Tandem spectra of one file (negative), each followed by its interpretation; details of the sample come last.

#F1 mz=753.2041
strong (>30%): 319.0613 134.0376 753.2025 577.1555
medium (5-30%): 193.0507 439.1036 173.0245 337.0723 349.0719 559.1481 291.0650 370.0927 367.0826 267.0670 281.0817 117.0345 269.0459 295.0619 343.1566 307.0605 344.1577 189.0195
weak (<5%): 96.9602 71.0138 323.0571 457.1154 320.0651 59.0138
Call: Likely formula C37H38O17 ([M-H]-, ion C37H37O17-). Likely class: Flavonoids. Confidence 0.95. Collision energy 27.5.
Fragment ions: 753.2025: C37H37O17- precursor; 577.1555: C27H29O14-; 559.1481: C27H27O13-; 457.1154: C23H21O10-; 439.1036: C23H19O9-; 367.0826: C20H15O7-; 349.0719: C20H13O6-; 343.1566: C20H23O5-; 337.0723: C19H13O6-; 323.0571: C18H11O6-; 319.0613: C19H11O5-; 307.0605: C18H11O5-; 295.0619: C17H11O5-; 281.0817: C17H13O4-; 269.0459: C15H9O5-; 267.0670: C16H11O4-; 193.0507: C10H9O4-; 134.0376: C8H6O2-•; 117.0345: C8H5O-; 71.0138: C3H3O2-; 59.0138: C2H3O2-

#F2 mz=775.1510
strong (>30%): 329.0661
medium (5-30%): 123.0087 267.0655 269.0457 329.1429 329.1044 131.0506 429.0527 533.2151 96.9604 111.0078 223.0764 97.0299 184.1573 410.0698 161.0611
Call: Unassigned. Collision energy 27.5.

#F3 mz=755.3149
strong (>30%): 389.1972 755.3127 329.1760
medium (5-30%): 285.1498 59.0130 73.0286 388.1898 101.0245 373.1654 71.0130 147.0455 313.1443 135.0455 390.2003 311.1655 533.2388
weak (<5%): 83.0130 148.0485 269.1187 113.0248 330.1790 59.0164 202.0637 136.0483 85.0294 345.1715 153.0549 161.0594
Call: Likely formula C36H52O17 ([M-H]-, ion C36H51O17-). Confidence 0.96. Collision energy 27.5.
Fragment ions: 755.3127: C36H51O17- precursor; 533.2388: C28H37O10-; 389.1972: C22H29O6-; 388.1898: C22H28O6-•; 373.1654: C21H25O6-; 329.1760: C20H25O4-; 313.1443: C19H21O4-; 311.1655: C20H23O3-; 285.1498: C18H21O3-; 147.0455: C9H7O2-; 135.0455: C8H7O2-; 101.0245: C4H5O3-; 83.0130: C4H3O2-; 73.0286: C3H5O2-; 71.0130: C3H3O2-; 59.0130: C2H3O2-

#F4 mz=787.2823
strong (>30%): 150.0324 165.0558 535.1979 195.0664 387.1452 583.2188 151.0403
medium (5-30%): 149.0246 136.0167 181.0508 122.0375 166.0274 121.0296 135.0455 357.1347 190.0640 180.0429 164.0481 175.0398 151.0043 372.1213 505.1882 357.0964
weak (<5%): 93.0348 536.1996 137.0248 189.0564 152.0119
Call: Likely formula C39H48O17 ([M-H]-, ion C39H47O17-). Likely class: Lignan glycosides. Confidence 0.96. Collision energy 27.5.
Fragment ions: 583.2188: C31H35O11-; 535.1979: C30H31O9-; 505.1882: C29H29O8-; 387.1452: C21H23O7-; 357.1347: C20H21O6-; 195.0664: C10H11O4-; 181.0508: C9H9O4-; 175.0398: C10H7O3-; 166.0274: C8H6O4-•; 165.0558: C9H9O3-; 151.0403: C8H7O3-; 150.0324: C8H6O3-•; 149.0246: C8H5O3-; 136.0167: C7H4O3-•; 135.0455: C8H7O2-; 122.0375: C7H6O2-•; 121.0296: C7H5O2-; 93.0348: C6H5O-

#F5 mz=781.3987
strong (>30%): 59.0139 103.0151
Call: Unassigned. Collision energy 27.5.

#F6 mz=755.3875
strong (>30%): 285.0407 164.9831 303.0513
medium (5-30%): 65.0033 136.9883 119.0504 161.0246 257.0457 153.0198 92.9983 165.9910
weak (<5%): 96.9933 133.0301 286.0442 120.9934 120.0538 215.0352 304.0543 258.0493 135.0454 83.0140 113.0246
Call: No confident match or formula. Collision energy 27.5.

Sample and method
Study organism: Scutellaria barbata
Instrument: Q Exactive
Title: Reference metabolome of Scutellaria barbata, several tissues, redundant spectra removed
